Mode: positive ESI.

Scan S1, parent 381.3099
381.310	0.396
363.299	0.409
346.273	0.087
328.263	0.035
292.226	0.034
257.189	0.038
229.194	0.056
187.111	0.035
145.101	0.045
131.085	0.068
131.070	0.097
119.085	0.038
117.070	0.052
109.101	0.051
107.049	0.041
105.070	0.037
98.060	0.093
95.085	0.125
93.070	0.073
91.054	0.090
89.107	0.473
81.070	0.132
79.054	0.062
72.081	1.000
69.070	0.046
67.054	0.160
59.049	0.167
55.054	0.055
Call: C22H41N2O3+; most likely C22H40N2O3 as [M+H]+. No structure assigned. Retention 2.5 min.
Annotated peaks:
- 55.054 = C4H7+
- 59.049 = C3H7O+
- 67.054 = C5H7+
- 69.070 = C5H9+
- 72.081 = C4H10N+
- 79.054 = C6H7+
- 81.070 = C6H9+
- 89.107 = C4H13N2+
- 91.054 = C7H7+
- 93.070 = C7H9+
- 95.085 = C7H11+
- 98.060 = C5H8NO+
- 107.049 = C7H7O+
- 109.101 = C8H13+
- 117.070 = C9H9+
- 131.070 = C6H11O3+
- 131.085 = C10H11+
- 145.101 = C11H13+
- 346.273 = C22H36NO2+ (H2O + NH3 lost)
- 363.299 = C22H39N2O2+ (H2O lost)
- 381.310 = C22H41N2O3+ precursor
Ranked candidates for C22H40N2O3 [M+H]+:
- CCCCCC(O)C=CC1CCC(=O)C1CCCCC(=O)NCCCCN (in silico) (11%)
- not listed (89%)

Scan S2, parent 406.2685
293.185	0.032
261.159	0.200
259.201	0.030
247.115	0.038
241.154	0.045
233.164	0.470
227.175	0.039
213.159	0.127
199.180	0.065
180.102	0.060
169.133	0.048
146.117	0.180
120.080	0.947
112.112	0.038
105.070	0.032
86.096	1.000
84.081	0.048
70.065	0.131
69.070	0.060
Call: C22H36N3O4+; most likely C22H35N3O4 as [M+H]+. No structure assigned. Likely class: Polypeptides. Retention 2.5 min.
Annotated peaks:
- 69.070 = C5H9+
- 70.065 = C4H8N+
- 84.081 = C5H10N+
- 86.096 = C5H12N+
- 120.080 = C8H10N+
- 146.117 = C7H16NO2+
- 169.133 = C9H17N2O+
- 180.102 = C10H14NO2+
- 199.180 = C11H23N2O+
- 213.159 = C11H21N2O2+
- 233.164 = C14H21N2O+
- 241.154 = C12H21N2O3+
- 261.159 = C15H21N2O2+

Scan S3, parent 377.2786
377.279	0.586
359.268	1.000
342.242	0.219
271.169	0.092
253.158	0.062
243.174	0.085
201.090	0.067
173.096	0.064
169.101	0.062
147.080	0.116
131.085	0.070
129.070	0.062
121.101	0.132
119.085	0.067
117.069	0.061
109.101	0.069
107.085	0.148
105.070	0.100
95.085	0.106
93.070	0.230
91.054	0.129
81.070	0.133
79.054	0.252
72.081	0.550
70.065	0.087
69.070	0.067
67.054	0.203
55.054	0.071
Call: C22H37N2O3+; most likely C22H36N2O3 as [M+H]+. No structure assigned. Retention 2.5 min.
Annotated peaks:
- 55.054 = C4H7+
- 67.054 = C5H7+
- 69.070 = C5H9+
- 70.065 = C4H8N+
- 72.081 = C4H10N+
- 79.054 = C6H7+
- 81.070 = C6H9+
- 91.054 = C7H7+
- 93.070 = C7H9+
- 95.085 = C7H11+
- 105.070 = C8H9+
- 107.085 = C8H11+
- 109.101 = C8H13+
- 117.069 = C9H9+
- 119.085 = C9H11+
- 121.101 = C9H13+
- 129.070 = C10H9+
- 131.085 = C10H11+
- 147.080 = C10H11O+
- 169.101 = C13H13+
- 173.096 = C12H13O+
- 201.090 = C13H13O2+
- 243.174 = C17H23O+
- 342.242 = C22H32NO2+ (H2O + NH3 lost)
- 359.268 = C22H35N2O2+ (H2O lost)
- 377.279 = C22H37N2O3+ precursor

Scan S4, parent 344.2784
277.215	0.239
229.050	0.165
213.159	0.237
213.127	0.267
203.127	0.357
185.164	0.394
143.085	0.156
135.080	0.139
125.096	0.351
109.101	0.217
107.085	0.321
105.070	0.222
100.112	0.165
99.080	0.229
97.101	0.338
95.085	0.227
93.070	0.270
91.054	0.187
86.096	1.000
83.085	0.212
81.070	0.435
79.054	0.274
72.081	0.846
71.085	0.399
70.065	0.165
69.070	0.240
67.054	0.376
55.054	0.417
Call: Ion formula probably C19H38NO4+. Retention 2.6 min.
Annotated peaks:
- 55.054 = C4H7+
- 67.054 = C5H7+
- 69.070 = C5H9+
- 71.085 = C5H11+
- 79.054 = C6H7+
- 81.070 = C6H9+
- 83.085 = C6H11+
- 91.054 = C7H7+
- 93.070 = C7H9+
- 95.085 = C7H11+
- 97.101 = C7H13+
- 99.080 = C6H11O+
- 105.070 = C8H9+
- 107.085 = C8H11+
- 109.101 = C8H13+
- 125.096 = C8H13O+
- 135.080 = C9H11O+
- 143.085 = C11H11+
- 203.127 = C10H19O4+
- 277.215 = C18H29O2+ (CH9NO2 lost)

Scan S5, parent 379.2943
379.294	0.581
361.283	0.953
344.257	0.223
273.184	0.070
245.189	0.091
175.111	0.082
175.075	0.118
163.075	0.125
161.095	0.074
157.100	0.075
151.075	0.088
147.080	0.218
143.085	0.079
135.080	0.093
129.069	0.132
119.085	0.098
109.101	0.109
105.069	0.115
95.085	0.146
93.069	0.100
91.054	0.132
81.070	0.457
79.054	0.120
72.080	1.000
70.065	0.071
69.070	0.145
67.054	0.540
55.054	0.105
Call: C22H39N2O3+; most likely C22H38N2O3 as [M+H]+. No structure assigned. Retention 2.6 min.
Annotated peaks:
- 55.054 = C4H7+
- 67.054 = C5H7+
- 69.070 = C5H9+
- 70.065 = C4H8N+
- 72.080 = C4H10N+
- 79.054 = C6H7+
- 81.070 = C6H9+
- 91.054 = C7H7+
- 93.069 = C7H9+
- 95.085 = C7H11+
- 105.069 = C8H9+
- 109.101 = C8H13+
- 119.085 = C9H11+
- 129.069 = C10H9+
- 135.080 = C9H11O+
- 143.085 = C11H11+
- 147.080 = C10H11O+
- 151.075 = C9H11O2+
- 157.100 = C12H13+
- 161.095 = C11H13O+
- 163.075 = C10H11O2+
- 175.075 = C11H11O2+
- 175.111 = C12H15O+
- 245.189 = C17H25O+
- 344.257 = C22H34NO2+ (H2O + NH3 lost)
- 361.283 = C22H37N2O2+ (H2O lost)
- 379.294 = C22H39N2O3+ precursor

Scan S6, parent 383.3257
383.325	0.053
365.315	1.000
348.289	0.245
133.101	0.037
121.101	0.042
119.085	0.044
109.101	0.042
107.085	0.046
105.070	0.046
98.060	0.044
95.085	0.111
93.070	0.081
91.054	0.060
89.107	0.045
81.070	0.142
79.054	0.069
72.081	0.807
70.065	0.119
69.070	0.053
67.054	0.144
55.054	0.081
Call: C22H43N2O3+; most likely C22H42N2O3 as [M+H]+. No structure assigned. Retention 2.6 min.
Annotated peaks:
- 55.054 = C4H7+
- 67.054 = C5H7+
- 69.070 = C5H9+
- 70.065 = C4H8N+
- 72.081 = C4H10N+
- 79.054 = C6H7+
- 81.070 = C6H9+
- 89.107 = C4H13N2+
- 91.054 = C7H7+
- 93.070 = C7H9+
- 95.085 = C7H11+
- 98.060 = C5H8NO+
- 105.070 = C8H9+
- 107.085 = C8H11+
- 109.101 = C8H13+
- 119.085 = C9H11+
- 121.101 = C9H13+
- 348.289 = C22H38NO2+ (H2O + NH3 lost)
- 365.315 = C22H41N2O2+ (H2O lost)
- 383.325 = C22H43N2O3+ precursor

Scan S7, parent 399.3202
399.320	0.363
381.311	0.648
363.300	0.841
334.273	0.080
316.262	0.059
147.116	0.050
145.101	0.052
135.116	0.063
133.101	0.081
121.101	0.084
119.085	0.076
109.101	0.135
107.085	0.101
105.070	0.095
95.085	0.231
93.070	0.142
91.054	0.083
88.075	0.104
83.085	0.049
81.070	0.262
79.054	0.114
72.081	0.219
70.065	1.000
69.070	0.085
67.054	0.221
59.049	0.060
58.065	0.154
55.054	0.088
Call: C22H43N2O4+; most likely C22H42N2O4 as [M+H]+. No structure assigned. Retention 2.6 min.
Annotated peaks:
- 55.054 = C4H7+
- 58.065 = C3H8N+
- 59.049 = C3H7O+
- 67.054 = C5H7+
- 69.070 = C5H9+
- 70.065 = C4H8N+
- 72.081 = C4H10N+
- 79.054 = C6H7+
- 81.070 = C6H9+
- 83.085 = C6H11+
- 88.075 = C4H10NO+
- 91.054 = C7H7+
- 93.070 = C7H9+
- 95.085 = C7H11+
- 105.070 = C8H9+
- 107.085 = C8H11+
- 109.101 = C8H13+
- 119.085 = C9H11+
- 121.101 = C9H13+
- 133.101 = C10H13+
- 135.116 = C10H15+
- 145.101 = C11H13+
- 147.116 = C11H15+
- 316.262 = C21H34NO+ (CH9NO3 lost)
- 334.273 = C21H36NO2+ (CH7NO2 lost)
- 363.300 = C22H39N2O2+ (2 H2O lost)
- 381.311 = C22H41N2O3+ (H2O lost)
- 399.320 = C22H43N2O4+ precursor

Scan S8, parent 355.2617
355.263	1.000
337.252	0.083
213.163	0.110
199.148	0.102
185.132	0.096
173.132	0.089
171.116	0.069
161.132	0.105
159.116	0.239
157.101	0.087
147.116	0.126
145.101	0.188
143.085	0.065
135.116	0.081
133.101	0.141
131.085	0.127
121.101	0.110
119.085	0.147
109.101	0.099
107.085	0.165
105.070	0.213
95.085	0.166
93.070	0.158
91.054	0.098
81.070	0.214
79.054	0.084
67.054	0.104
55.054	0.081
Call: Ion formula C24H35O2+; adduct and structure open. Likely class: Steroids and steroid derivatives. Retention 2.6 min.
Annotated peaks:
- 55.054 = C4H7+
- 67.054 = C5H7+
- 79.054 = C6H7+
- 81.070 = C6H9+
- 91.054 = C7H7+
- 93.070 = C7H9+
- 95.085 = C7H11+
- 105.070 = C8H9+
- 107.085 = C8H11+
- 109.101 = C8H13+
- 119.085 = C9H11+
- 121.101 = C9H13+
- 131.085 = C10H11+
- 133.101 = C10H13+
- 135.116 = C10H15+
- 143.085 = C11H11+
- 145.101 = C11H13+
- 147.116 = C11H15+
- 157.101 = C12H13+
- 159.116 = C12H15+
- 161.132 = C12H17+
- 171.116 = C13H15+
- 173.132 = C13H17+
- 185.132 = C14H17+
- 199.148 = C15H19+
- 213.163 = C16H21+
- 337.252 = C24H33O+ (H2O lost)
- 355.263 = C24H35O2+ precursor

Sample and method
Source: Mus musculus
MS platform: Q Exactive
Study design: Mouse stomach tissue and stomach content were profiled by untargeted LC-MS/MS to map the gut metabolome in Chagas disease. Infected and uninfected mice were sampled at two time points (12 and 89 days).
Sample: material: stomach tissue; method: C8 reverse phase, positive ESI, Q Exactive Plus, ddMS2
Project: Mice GIMap Stomach Positive
